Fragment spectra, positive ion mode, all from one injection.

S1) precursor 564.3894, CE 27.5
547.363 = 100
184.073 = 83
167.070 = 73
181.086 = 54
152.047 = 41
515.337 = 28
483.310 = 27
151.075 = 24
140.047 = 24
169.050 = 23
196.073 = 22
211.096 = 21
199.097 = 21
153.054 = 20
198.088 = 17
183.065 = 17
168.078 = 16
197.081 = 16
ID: Formula only (level 4): C32H50O7, [M+NH4]+.
Peak formulas, by exact mass: 140.047 C7H8O3+•; 151.075 C9H11O2+; 152.047 C8H8O3+•; 153.054 C8H9O3+; 167.070 C9H11O3+; 168.078 C9H12O3+•; 169.050 C8H9O4+; 181.086 C10H13O3+; 183.065 C9H11O4+; 184.073 C9H12O4+•; 196.073 C10H12O4+•; 197.081 C10H13O4+; 198.088 C10H14O4+•; 199.097 C10H15O4+; 211.096 C11H15O4+; 483.310 C30H43O5+ loss of C2H11NO2; 515.337 C31H47O6+ loss of CH7NO; 547.363 C32H51O7+ loss of NH3

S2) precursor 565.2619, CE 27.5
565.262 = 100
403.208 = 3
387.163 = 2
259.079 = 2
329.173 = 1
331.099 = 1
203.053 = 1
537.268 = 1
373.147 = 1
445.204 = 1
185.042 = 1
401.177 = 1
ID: Likely formula C27H42O11 ([M+Na]+, ion C27H42NaO11+).
Peak formulas, by exact mass: 185.042 C6H10NaO5+; 203.053 C6H12NaO6+; 259.079 C9H16NaO7+; 329.173 C18H26NaO4+; 331.099 C12H20NaO9+; 373.147 C15H26NaO9+; 387.163 C16H28NaO9+; 401.177 C17H30NaO9+; 403.208 C21H32NaO6+; 445.204 C19H34NaO10+; 537.268 C26H42NaO10+ loss of CO; 565.262 C27H42NaO11+ precursor

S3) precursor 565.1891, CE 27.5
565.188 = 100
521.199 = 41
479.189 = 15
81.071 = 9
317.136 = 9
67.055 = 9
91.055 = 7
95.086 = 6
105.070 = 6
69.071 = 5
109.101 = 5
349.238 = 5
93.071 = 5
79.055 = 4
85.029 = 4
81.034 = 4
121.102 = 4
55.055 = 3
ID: Likely formula C25H34O13 ([M+Na]+, ion C25H34NaO13+).
Peak formulas, by exact mass: 55.055 C4H7+; 67.055 C5H7+; 69.071 C5H9+; 79.055 C6H7+; 81.034 C5H5O+; 81.071 C6H9+; 85.029 C4H5O2+; 91.055 C7H7+; 93.071 C7H9+; 95.086 C7H11+; 105.070 C8H9+; 109.101 C8H13+; 121.102 C9H13+; 317.136 C16H22NaO5+; 349.238 C21H33O4+; 479.189 C22H32NaO10+ loss of C3H2O3; 521.199 C24H34NaO11+ loss of CO2; 565.188 C25H34NaO13+ precursor

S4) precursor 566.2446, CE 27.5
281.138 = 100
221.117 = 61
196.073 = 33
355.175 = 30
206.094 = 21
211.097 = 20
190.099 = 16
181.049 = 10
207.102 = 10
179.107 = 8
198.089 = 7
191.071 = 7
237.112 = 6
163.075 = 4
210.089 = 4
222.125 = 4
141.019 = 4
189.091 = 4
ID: Best formula C24H36O14 as [M+NH4]+; not identified further.
Peak formulas, by exact mass: 163.075 C10H11O2+; 179.107 C11H15O2+; 181.049 C9H9O4+; 190.099 C12H14O2+•; 191.071 C11H11O3+; 196.073 C10H12O4+•; 206.094 C12H14O3+•; 207.102 C12H15O3+; 211.097 C11H15O4+; 221.117 C13H17O3+; 237.112 C13H17O4+; 281.138 C15H21O5+; 355.175 C18H27O7+

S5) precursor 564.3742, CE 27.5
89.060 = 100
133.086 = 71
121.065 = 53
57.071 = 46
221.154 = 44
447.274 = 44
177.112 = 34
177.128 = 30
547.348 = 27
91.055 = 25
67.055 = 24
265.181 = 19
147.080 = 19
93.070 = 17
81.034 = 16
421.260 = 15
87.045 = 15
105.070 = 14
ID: Likely formula C28H50O10 ([M+NH4]+, ion C28H54NO10+). Class: Benzene and substituted derivatives.
Structure candidates for C28H50O10 [M+NH4]+, most likely first: 14% CC(C)(C)c1ccc(OCCOCCOCCOCCOCCOCCOCCOCCOCCO)cc1 (in silico); 86% not listed
Peak formulas, by exact mass: 57.071 C4H9+; 67.055 C5H7+; 81.034 C5H5O+; 87.045 C4H7O2+; 89.060 C4H9O2+; 91.055 C7H7+; 93.070 C7H9+; 105.070 C8H9+; 121.065 C8H9O+; 133.086 C6H13O3+; 147.080 C10H11O+; 177.112 C8H17O4+; 177.128 C12H17O+; 221.154 C14H21O2+; 265.181 C16H25O3+; 447.274 C26H39O6+; 547.348 C28H51O10+ loss of NH3

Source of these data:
Species named by the depositors: Ardisia japonica
MS platform: Q Exactive
Data set: Reference metabolome of Ardisia japonica, several tissues, redundant spectra removed
